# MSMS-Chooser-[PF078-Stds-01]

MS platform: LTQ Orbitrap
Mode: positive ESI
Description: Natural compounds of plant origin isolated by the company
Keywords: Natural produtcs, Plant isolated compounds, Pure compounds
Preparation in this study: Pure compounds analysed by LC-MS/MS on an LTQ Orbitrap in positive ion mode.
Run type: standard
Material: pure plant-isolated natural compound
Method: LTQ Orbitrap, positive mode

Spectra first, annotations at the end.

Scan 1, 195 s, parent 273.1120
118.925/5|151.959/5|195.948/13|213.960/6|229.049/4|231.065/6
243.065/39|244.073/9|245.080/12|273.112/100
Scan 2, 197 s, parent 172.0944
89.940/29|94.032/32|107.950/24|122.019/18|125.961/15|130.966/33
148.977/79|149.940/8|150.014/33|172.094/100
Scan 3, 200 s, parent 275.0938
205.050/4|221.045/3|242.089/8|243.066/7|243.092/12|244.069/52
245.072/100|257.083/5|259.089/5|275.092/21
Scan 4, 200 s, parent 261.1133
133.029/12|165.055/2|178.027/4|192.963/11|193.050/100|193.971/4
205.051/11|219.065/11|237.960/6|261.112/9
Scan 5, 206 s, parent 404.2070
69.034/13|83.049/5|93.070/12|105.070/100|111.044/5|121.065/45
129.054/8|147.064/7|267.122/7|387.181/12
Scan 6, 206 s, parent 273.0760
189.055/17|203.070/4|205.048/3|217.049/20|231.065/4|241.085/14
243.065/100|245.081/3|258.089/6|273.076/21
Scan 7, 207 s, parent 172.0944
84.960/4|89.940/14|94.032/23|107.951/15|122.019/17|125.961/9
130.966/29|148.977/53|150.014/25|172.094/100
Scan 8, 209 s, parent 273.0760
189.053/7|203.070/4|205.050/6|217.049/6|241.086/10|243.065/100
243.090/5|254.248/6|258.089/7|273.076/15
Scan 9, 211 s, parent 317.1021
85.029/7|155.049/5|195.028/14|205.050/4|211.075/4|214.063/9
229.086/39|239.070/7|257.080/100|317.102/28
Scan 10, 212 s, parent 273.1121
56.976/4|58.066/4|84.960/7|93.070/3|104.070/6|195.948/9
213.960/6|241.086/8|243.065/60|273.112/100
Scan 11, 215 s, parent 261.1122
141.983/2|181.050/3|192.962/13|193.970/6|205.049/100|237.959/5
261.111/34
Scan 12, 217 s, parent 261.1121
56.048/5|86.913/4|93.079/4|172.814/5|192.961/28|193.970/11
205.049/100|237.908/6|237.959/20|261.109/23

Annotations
1 (273.1120): Likely formula C16H16O4 ([M+H]+, ion C16H17O4+).
Peaks: 273.112 = precursor; 245.080 = C14H13O4+ (loss of C2H4); 244.073 = C14H12O4+•; 243.065 = C14H11O4+ (loss of C2H6); 231.065 = C13H11O4+ (loss of C3H6); 229.049 = C13H9O4+ (loss of C3H8)
2 (172.0944): Unassigned.
3 (275.0938): No confident match or formula.
4 (261.1133): Likely formula C15H16O4 ([M+H]+, ion C15H17O4+).
Peaks: 261.112 = precursor; 219.065 = C12H11O4+ (loss of C3H6); 193.050 = C10H9O4+ (loss of C5H8); 133.029 = C8H5O2+
5 (404.2070): Likely formula C22H26O6 ([M+NH4]+, ion C22H30NO6+).
Peaks: 387.181 = C22H27O6+ (loss of NH3); 267.122 = C14H19O5+; 147.064 = C6H11O4+; 129.054 = C6H9O3+; 121.065 = C8H9O+; 111.044 = C6H7O2+; 105.070 = C8H9+; 93.070 = C7H9+; 83.049 = C5H7O+; 69.034 = C4H5O+
Ranked candidates for C22H26O6 [M+NH4]+: Cc1ccc(C2OC3COC(c4ccc(C)cc4)OC3C(C(O)CO)O2)cc1 (47%); Cc1ccc(C2OCC(C(O)C(O)C3COC(c4ccc(C)cc4)O3)O2)cc1 (9%); Cc1ccccc1C1OC2COC(c3ccccc3C)OC2C(C(O)CO)O1 (4%); Cc1ccc(C2OCC(C3OC(c4ccc(C)cc4)OC3C(O)CO)O2)cc1 (3%); something else (37%)
6 (273.0760): Likely formula C15H12O5 ([M+H]+, ion C15H13O5+).
Peaks: 273.076 = precursor; 243.065 = C14H11O4+ (loss of CH2O); 231.065 = C13H11O4+ (loss of C2H2O); 217.049 = C12H9O4+ (loss of C3H4O); 189.055 = C11H9O3+ (loss of C4H4O2)
7 (172.0944): Not annotated.
8 (273.0760): Likely formula C15H12O5 ([M+H]+, ion C15H13O5+).
Peaks: 273.076 = precursor; 243.065 = C14H11O4+ (loss of CH2O); 217.049 = C12H9O4+ (loss of C3H4O); 205.050 = C11H9O4+ (loss of C4H4O)
9 (317.1021): Best formula C17H16O6 as [M+H]+; not identified further.
Peaks: 317.102 = precursor; 257.080 = C15H13O4+ (loss of C2H4O2); 239.070 = C15H11O3+ (loss of C2H6O3); 229.086 = C14H13O3+ (loss of C3H4O3); 211.075 = C14H11O2+; 205.050 = C11H9O4+; 195.028 = C9H7O5+; 155.049 = C11H7O+; 85.029 = C4H5O2+
10 (273.1121): Ion formula C16H17O4+; adduct and structure open.
Peaks: 273.112 = precursor; 243.065 = C14H11O4+ (loss of C2H6); 241.086 = C15H13O3+ (loss of CH4O); 93.070 = C7H9+
Ranked candidates for C16H16O4 [M+H]+: Perforatin A, COc1cc2c(c3oc(C)cc(=O)c13)C=CC(C)(C)O2 (11%); 5-methoxy-2,2,8-trimethylpyrano[2,3-f]chromen-10-one, COc1cc2oc(C)cc(=O)c2c2c1C=CC(C)(C)O2 (5%); something else (84%)
11 (261.1122): Likely formula C15H16O4 ([M+H]+, ion C15H17O4+).
Peaks: 261.111 = precursor; 205.049 = C11H9O4+ (loss of C4H8)
Ranked candidates for C15H16O4 [M+H]+: Peucenin, CC(C)=CCc1c(O)cc2oc(C)cc(=O)c2c1O (13%); something else (87%)
12 (261.1121): Likely formula C15H16O4 ([M+H]+, ion C15H17O4+).
Peaks: 261.109 = precursor; 205.049 = C11H9O4+ (loss of C4H8)
Ranked candidates for C15H16O4 [M+H]+: Peucenin, CC(C)=CCc1c(O)cc2oc(C)cc(=O)c2c1O (13%); something else (87%)
